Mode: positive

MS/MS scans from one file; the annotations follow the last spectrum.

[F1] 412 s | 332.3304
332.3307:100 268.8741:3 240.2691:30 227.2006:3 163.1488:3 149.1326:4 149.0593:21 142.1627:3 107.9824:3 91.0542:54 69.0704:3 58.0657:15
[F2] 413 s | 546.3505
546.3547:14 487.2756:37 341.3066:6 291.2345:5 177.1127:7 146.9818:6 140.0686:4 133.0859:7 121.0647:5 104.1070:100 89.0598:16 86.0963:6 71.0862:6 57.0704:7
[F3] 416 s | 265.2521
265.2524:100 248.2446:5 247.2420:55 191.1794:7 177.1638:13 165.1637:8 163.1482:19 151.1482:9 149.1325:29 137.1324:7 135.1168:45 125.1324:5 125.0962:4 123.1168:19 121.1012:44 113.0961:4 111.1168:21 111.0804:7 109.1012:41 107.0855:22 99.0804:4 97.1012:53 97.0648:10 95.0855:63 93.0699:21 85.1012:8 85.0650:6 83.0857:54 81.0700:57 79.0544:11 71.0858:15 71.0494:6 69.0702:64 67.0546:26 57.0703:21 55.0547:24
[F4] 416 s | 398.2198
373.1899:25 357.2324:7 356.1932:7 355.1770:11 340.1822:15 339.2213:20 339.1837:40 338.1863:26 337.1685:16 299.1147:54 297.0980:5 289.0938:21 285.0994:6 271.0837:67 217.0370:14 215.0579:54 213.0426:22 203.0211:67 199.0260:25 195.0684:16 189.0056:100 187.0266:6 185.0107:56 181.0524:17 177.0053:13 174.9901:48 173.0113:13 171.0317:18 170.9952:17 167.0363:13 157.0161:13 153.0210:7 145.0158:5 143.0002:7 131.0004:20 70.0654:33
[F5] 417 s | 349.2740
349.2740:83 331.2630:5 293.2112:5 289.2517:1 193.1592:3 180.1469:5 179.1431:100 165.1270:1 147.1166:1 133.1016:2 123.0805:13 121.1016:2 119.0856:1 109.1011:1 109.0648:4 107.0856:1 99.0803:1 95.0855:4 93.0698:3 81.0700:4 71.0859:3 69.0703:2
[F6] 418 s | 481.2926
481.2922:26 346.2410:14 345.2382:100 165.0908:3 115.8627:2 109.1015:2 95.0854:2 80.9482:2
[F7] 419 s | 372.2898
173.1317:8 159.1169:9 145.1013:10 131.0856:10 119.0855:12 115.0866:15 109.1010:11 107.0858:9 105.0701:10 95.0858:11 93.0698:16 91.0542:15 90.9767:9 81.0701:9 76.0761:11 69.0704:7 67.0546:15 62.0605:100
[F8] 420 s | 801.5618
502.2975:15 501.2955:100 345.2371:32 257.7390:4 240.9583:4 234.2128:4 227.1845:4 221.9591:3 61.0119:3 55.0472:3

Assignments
F1 (332.3304): Benzyl-dimethyl-tetradecylammonium, CCCCCCCCCCCCCC[N+](C)(C)Cc1ccccc1 or a close isomer (C23H42N, [M]+). Class: Benzene and substituted derivatives.
Peak assignments: 58.0657 C3H8N+; 69.0704 C5H9+; 91.0542 C7H7+; 149.1326 C11H17+; 163.1488 C12H19+; 240.2691 C16H34N+; 332.3307 precursor
Possible structures for C23H42N [M]+ (probability): Benzyl-dimethyl-tetradecylammonium, CCCCCCCCCCCCCC[N+](C)(C)Cc1ccccc1, p=93%; something else, p=7%
F2 (546.3505): [M+Na]+ of LPC 18:0, C26H54NO7P; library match, given at the level the spectrum supports.
Peak assignments: 86.0963 C5H12N+; 104.1070 C5H14NO+; 121.0647 C8H9O+; 146.9818 C2H5NaO4P+; 341.3066 C21H41O3+; 546.3547 precursor
F3 (265.2521): Composition C18H33O+; not identified further.
Peak assignments: 55.0547 C4H7+; 57.0703 C4H9+; 67.0546 C5H7+; 69.0702 C5H9+; 71.0494 C4H7O+; 71.0858 C5H11+; 79.0544 C6H7+; 81.0700 C6H9+; 83.0857 C6H11+; 85.0650 C5H9O+; 85.1012 C6H13+; 93.0699 C7H9+; 95.0855 C7H11+; 97.0648 C6H9O+; 97.1012 C7H13+; 99.0804 C6H11O+; 107.0855 C8H11+; 109.1012 C8H13+; 111.0804 C7H11O+; 111.1168 C8H15+; 113.0961 C7H13O+; 121.1012 C9H13+; 123.1168 C9H15+; 125.0962 C8H13O+; 125.1324 C9H17+; 135.1168 C10H15+; 137.1324 C10H17+; 149.1325 C11H17+; 151.1482 C11H19+; 163.1482 C12H19+; 165.1637 C12H21+; 177.1638 C13H21+; 191.1794 C14H23+; 247.2420 C18H31+; 265.2524 precursor
F4 (398.2198): No annotation.
F5 (349.2740): Composition C22H37O3+; not identified further.
Peak assignments: 81.0700 C6H9+; 95.0855 C7H11+; 123.0805 C8H11O+; 179.1431 C12H19O+; 293.2112 C18H29O3+; 331.2630 C22H35O2+; 349.2740 precursor
F6 (481.2926): Unassigned.
F7 (372.2898): Level 3: NAE 22:6 | C24H37NO2 | [M+H]+.
Peak assignments: 62.0605 C2H8NO+; 67.0546 C5H7+; 69.0704 C5H9+; 76.0761 C3H10NO+; 81.0701 C6H9+; 91.0542 C7H7+; 93.0698 C7H9+; 95.0858 C7H11+; 105.0701 C8H9+; 107.0858 C8H11+; 109.1010 C8H13+; 119.0855 C9H11+; 131.0856 C10H11+; 145.1013 C11H13+; 159.1169 C12H15+; 173.1317 C13H17+
F8 (801.5618): No confident match or formula.
